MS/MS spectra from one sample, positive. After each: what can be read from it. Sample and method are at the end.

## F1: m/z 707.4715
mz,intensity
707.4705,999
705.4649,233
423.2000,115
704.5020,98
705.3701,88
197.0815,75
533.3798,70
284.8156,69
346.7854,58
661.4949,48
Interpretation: Unassigned. Retention time: 593 s.

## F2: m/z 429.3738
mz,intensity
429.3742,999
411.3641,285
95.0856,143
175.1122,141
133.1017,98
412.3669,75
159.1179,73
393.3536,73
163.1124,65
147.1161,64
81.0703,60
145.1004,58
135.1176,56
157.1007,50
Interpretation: C29H49O2+; most likely C29H48O2 as [M+H]+. No structure assigned. Likely class: Steroids and steroid derivatives. (p = 0.89). Retention time: 598 s.
Candidates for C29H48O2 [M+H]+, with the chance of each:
- CCC(CCC(C)C1CCC2C3C(=O)C=C4CC(O)CCC4(C)C3CCC12C)C(C)C 18%
- CCC(CCC(C)C1CCC2C3C(C=O)=C4CC(O)CCC4(C)C3CCC12C)C(C)C 6%
- none of these 76%
Fragment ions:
- 429.3742: C29H49O2+ precursor
- 411.3641: C29H47O+ loss of H2O
- 393.3536: C29H45+ loss of 2 H2O
- 175.1122: C12H15O+
- 163.1124: C11H15O+
- 159.1179: C12H15+
- 157.1007: C12H13+
- 147.1161: C11H15+
- 145.1004: C11H13+
- 135.1176: C10H15+
- 133.1017: C10H13+
- 95.0856: C7H11+
- 81.0703: C6H9+

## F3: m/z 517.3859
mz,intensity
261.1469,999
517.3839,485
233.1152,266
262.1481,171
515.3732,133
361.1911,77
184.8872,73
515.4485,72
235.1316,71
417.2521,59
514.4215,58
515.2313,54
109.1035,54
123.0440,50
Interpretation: C30H54NaO5+; most likely C30H54O5 as [M+Na]+. No structure assigned. (p = 0.94). Retention time: 592 s.
Fragment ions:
- 517.3839: C30H54NaO5+ precursor
- 233.1152: C12H18NaO3+
- 109.1035: C8H13+

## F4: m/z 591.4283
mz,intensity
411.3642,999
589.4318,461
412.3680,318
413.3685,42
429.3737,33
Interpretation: C35H59O7+; most likely C35H58O7 as [M+H]+. No structure assigned. (p = 0.94). Retention time: 509 s.
Candidates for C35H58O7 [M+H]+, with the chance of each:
- CCC(CCC(C)C1CCC2C3C(=O)C=C4CC(OC5OC(CO)C(O)C(O)C5O)CCC4(C)C3CCC12C)C(C)C 47%
- none of these 53%
Fragment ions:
- 411.3642: C29H47O+

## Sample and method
Organism or sample type: Homo sapiens
Acquired on: maXis
Preparation in this study: C18 reversed-phase UPLC coupled to a Bruker Daltonics maXis Impact QTOF mass spectrometer for untargeted metabolomics.
Study design: Untargeted metabolomics of human fecal and plasma samples, a subset of two larger datasets, matched between the two sample types.
Method: C18 RP-UPLC, Bruker maXis Impact
Study: ONR Fecal match - ONR Plasma match
Repository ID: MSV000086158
